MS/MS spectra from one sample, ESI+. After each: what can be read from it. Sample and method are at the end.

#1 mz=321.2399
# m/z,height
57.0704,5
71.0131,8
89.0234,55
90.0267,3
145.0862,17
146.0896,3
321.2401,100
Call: Likely formula C18H34O3 ([M+Na]+, ion C18H34NaO3+). Likely class: Fatty Acyls. This ion alone may not settle the call. Estimated probability 0.90. Retention 6.1 min.

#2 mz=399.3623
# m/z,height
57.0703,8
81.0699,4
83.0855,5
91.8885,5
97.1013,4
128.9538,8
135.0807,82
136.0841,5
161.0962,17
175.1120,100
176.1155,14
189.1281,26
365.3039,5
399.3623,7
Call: Assigned ions: 189.1281 C13H17O+, 175.1120 C12H15O+, 135.0807 C9H11O+. Ion formula C28H47O+; adduct and structure open. Estimated probability 0.96. Retention 6.4 min.
Possible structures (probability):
CC(=CCCC1(C)CCc2ccc(C)c(C)c2O1)CCCC(C)CCCC(C)C as [M+H]+ 0.15
Beta-tocopherol, Cc1cc(O)c(C)c2c1OC(C)(CCCC(C)CCCC(C)CCCC(C)C)CC2 as [M+H-H2O]+ 0.04
something else 0.81

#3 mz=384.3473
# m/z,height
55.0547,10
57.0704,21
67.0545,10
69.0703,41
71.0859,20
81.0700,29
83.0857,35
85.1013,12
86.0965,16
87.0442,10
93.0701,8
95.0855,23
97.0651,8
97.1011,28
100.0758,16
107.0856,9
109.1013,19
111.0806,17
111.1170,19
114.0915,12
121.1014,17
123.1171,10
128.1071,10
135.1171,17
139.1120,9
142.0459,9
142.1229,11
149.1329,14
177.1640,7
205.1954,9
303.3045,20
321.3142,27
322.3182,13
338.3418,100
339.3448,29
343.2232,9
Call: Peaks explained: 338.3418 C22H44NO+, 69.0703 C5H9+. Likely formula C23H45NO3 ([M+H]+, ion C23H46NO3+). Estimated probability 0.97. Retention 7.1 min.

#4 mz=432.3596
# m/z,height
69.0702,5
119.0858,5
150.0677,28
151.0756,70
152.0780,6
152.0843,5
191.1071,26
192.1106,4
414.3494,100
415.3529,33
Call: Not annotated. Retention 7.2 min.

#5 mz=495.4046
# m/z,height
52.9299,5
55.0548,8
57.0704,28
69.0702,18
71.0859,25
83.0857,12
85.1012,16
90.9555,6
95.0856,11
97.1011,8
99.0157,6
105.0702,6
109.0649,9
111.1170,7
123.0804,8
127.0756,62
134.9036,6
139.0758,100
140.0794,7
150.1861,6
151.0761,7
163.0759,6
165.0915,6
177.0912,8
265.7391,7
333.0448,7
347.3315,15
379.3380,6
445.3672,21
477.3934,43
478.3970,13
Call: Fragments: 477.3934 C30H53O4+, 445.3672 C29H49O3+, 139.0758 C8H11O2+, 127.0756 C7H11O2+, 71.0859 C5H11+, 57.0704 C4H9+. Ion formula C30H55O5+; adduct and structure open. Estimated probability 0.99. Retention 7.5 min.

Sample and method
Organism or sample type: Homo sapiens
Instrument: Q Exactive
Study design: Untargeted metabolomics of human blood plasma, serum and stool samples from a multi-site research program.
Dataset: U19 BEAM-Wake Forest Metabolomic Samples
Tags: Serum, Plasma, Fecal
MassIVE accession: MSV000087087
